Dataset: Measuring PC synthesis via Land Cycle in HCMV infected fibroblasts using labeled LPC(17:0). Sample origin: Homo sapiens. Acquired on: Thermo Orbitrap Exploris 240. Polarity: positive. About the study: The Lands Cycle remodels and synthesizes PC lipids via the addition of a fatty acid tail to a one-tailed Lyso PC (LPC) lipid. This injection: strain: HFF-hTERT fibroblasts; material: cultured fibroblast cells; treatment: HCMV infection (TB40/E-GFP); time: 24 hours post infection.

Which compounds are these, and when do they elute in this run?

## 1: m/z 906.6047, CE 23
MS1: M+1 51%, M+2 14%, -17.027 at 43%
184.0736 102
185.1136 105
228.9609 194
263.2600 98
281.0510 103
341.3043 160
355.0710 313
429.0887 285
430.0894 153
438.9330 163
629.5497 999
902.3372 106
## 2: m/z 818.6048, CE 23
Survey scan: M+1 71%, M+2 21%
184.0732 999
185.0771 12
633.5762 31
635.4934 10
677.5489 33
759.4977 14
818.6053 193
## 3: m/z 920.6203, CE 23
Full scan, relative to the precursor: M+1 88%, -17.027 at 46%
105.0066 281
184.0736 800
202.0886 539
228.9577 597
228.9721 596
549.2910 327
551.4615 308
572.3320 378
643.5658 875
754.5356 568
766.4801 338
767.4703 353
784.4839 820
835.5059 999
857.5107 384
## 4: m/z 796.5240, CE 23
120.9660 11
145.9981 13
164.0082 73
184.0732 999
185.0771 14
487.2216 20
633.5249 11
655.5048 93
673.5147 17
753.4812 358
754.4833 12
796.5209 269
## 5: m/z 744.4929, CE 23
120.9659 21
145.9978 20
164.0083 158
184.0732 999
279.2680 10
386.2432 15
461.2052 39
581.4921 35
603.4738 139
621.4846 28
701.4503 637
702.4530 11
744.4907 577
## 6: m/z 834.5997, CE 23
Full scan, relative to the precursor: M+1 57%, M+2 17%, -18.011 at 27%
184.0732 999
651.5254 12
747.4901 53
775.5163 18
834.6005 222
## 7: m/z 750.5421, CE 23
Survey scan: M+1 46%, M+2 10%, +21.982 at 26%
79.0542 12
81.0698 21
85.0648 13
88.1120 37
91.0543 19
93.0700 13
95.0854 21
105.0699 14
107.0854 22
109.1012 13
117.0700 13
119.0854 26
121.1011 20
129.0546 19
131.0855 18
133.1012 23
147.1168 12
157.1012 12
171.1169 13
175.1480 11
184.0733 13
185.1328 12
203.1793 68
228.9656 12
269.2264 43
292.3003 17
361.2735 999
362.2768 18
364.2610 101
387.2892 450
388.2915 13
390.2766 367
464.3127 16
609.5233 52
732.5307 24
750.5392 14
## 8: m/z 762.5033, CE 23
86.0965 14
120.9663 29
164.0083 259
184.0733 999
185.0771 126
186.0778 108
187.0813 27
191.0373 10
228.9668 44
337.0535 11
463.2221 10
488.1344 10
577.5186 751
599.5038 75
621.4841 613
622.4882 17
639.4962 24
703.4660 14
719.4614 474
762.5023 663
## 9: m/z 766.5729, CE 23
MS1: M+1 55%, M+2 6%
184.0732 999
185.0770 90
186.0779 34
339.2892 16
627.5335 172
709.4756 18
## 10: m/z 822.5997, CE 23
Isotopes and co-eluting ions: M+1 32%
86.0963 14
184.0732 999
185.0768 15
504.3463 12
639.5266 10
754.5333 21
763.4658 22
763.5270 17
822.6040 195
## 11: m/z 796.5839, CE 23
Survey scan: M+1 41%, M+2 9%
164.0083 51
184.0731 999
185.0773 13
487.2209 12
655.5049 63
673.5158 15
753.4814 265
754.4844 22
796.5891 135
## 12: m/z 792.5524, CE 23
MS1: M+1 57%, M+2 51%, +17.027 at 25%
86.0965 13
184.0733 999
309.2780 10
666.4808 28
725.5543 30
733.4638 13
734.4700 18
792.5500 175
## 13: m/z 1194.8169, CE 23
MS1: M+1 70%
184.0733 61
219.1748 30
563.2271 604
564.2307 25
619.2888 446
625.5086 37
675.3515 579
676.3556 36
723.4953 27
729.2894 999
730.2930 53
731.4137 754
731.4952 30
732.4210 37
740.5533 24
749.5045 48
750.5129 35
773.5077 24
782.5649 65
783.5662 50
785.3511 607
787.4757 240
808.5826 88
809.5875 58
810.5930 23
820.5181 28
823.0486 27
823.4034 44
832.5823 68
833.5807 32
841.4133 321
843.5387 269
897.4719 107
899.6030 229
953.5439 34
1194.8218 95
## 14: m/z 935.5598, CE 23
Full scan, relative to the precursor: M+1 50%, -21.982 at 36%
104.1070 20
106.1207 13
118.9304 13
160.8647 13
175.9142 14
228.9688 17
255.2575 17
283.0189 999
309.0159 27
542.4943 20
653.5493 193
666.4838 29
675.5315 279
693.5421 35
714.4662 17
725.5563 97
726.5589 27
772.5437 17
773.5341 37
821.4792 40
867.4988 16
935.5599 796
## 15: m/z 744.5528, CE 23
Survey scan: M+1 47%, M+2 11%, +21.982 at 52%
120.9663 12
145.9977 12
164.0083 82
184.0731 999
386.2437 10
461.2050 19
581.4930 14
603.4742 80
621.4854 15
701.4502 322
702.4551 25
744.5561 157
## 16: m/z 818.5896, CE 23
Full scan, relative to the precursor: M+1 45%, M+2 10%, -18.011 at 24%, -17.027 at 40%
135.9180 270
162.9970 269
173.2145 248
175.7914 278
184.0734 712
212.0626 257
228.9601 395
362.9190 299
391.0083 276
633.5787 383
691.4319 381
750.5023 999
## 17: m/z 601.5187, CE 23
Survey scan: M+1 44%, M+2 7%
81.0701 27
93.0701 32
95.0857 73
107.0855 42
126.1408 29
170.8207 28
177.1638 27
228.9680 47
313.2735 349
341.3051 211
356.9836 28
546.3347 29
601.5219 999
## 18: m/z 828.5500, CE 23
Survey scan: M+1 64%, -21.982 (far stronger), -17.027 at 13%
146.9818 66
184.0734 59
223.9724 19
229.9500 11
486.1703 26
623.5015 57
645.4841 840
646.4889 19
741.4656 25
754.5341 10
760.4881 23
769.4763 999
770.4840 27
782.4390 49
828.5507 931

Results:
1 (906.6047): PI 38:3, C47H85O13P, [M+NH4]+; phosphatidylinositol by its class-specific fragments. Only the total of carbons and double bonds is known. Retention 7.0 min.
Assigned peaks: 629.5497 C41H73O4+; 430.0894 C17H21NO10P+; 341.3043 C21H41O3+
2 (818.6048): ether phosphatidylcholine; PC O-40:7; C48H84NO7P; [M+H]+. Only the total of carbons and double bonds is known. Retention 7.6 min.
Assigned peaks: 818.6053 C48H85NO7P+ precursor; 184.0732 C5H15NO4P+
3 (920.6203): Formula only (level 4): ion C48H91NO13P+; adduct uncertain. Retention 7.1 min.
Assigned peaks: 767.4703 C38H72O13P+; 643.5658 C42H75O4+; 184.0736 C5H15NO4P+
4 (796.5240): The ion is C45H76NNaO7P+. Retention 7.4 min.
Assigned peaks: 796.5209 C45H76NNaO7P+ precursor; 753.4812 C43H71NaO7P+ loss of C2H5N; 655.5048 C43H68NaO3+; 164.0082 C2H8NNaO4P+
5 (744.4929): The ion is C41H72NNaO7P+. Class: Glycerophospholipids. Confidence 0.96. Retention 7.1 min.
Assigned peaks: 744.4907 C41H72NNaO7P+ precursor; 701.4503 C39H67NaO7P+ loss of C2H5N; 603.4738 C39H64NaO3+; 164.0083 C2H8NNaO4P+
6 (834.5997): Likely formula C48H84NO8P ([M+H]+, ion C48H85NO8P+). Confidence 0.92. Retention 7.5 min.
Assigned peaks: 834.6005 C48H85NO8P+ precursor; 184.0732 C5H15NO4P+
7 (750.5421): Likely formula C43H76NO7P ([M+H]+, ion C43H77NO7P+). Retention 7.5 min.
Assigned peaks: 750.5392 C43H77NO7P+ precursor; 609.5233 C41H69O3+; 390.2766 C20H41NO4P+; 387.2892 C25H39O3+; 364.2610 C18H39NO4P+; 361.2735 C23H37O3+; 269.2264 C20H29+; 203.1793 C15H23+
8 (762.5033): The ion is C41H74NNaO8P+. This ion alone may not settle the call. Confidence 0.97. Retention 7.1 min.
Assigned peaks: 762.5023 C41H74NNaO8P+ precursor; 719.4614 C39H69NaO8P+ loss of C2H5N; 621.4841 C39H66NaO4+; 599.5038 C39H67O4+; 577.5186 C37H69O4+; 164.0083 C2H8NNaO4P+
9 (766.5729): ether phosphatidylcholine; PC O-36:5; C44H80NO7P; [M+H]+. Retention 7.5 min.
Assigned peaks: 627.5335 C41H71O4+; 184.0732 C5H15NO4P+
10 (822.5997): The ion is C47H85NO8P+. Confidence 0.99. Retention 7.6 min.
Assigned peaks: 822.6040 C47H85NO8P+ precursor; 184.0732 C5H15NO4P+
11 (796.5839): The ion is C45H83NO8P+. Confidence 0.95. Retention 7.4 min.
Assigned peaks: 796.5891 C45H83NO8P+ precursor; 655.5049 C38H72O6P+; 184.0731 C5H15NO4P+
12 (792.5524): Best ion formula, uncertain: C45H79NO8P+. Class: Glycerophospholipids. Retention 7.0 min.
Assigned peaks: 792.5500 C45H79NO8P+ precursor; 184.0733 C5H15NO4P+
13 (1194.8169): Best structure, with high confidence: Antioxidant 1010, CC(C)(C)c1cc(CCC(=O)OCC(COC(=O)CCc2cc(C(C)(C)C)c(O)c(C(C)(C)C)c2)(COC(=O)CCc2cc(C(C)(C)C)c(O)c(C(C)(C)C)c2)COC(=O)CCc2cc(C(C)(C)C)c(O)c(C(C)(C)C)c2)cc(C(C)(C)C)c1O (C73H108O12, [M+NH4]+). Confidence 0.92. Retention 7.8 min.
Assigned peaks: 1194.8218 C73H112NO12+ precursor; 899.6030 C56H83O9+; 843.5387 C52H75O9+; 841.4133 C49H61O12+; 809.5875 C57H77O3+; 787.4757 C48H67O9+; 785.3511 C45H53O12+; 731.4137 C44H59O9+; 729.2894 C41H45O12+; 675.3515 C40H51O9+
14 (935.5598): [M+Na]+ of PI 40:5, C49H85O13P. Retention 6.8 min.
Assigned peaks: 935.5599 C49H85NaO13P+ precursor; 725.5563 C42H77O9+; 283.0189 C6H13NaO9P+
15 (744.5528): The ion is C41H79NO8P+. Confidence 1.00. Retention 7.1 min.
Assigned peaks: 744.5561 C41H79NO8P+ precursor; 603.4742 C34H68O6P+; 184.0731 C5H15NO4P+
16 (818.5896): Level 3: PS 38:1 | C44H84NO10P | [M+H]+. Retention 6.6 min.
17 (601.5187): Best ion formula, uncertain: C39H69O4+. Class: Glycerolipids. Confidence 0.77. Retention 6.6 min.
Assigned peaks: 601.5219 C39H69O4+ precursor; 341.3051 C21H41O3+; 313.2735 C19H37O3+; 177.1638 C13H21+; 107.0855 C8H11+; 95.0857 C7H11+; 93.0701 C7H9+; 81.0701 C6H9+
18 (828.5500): Likely formula C46H80NO8P ([M+Na]+, ion C46H80NNaO8P+). Confidence 0.92. Retention 7.1 min.
Assigned peaks: 828.5507 C46H80NNaO8P+ precursor; 769.4763 C43H71NaO8P+ loss of C3H9N; 146.9818 C2H5NaO4P+
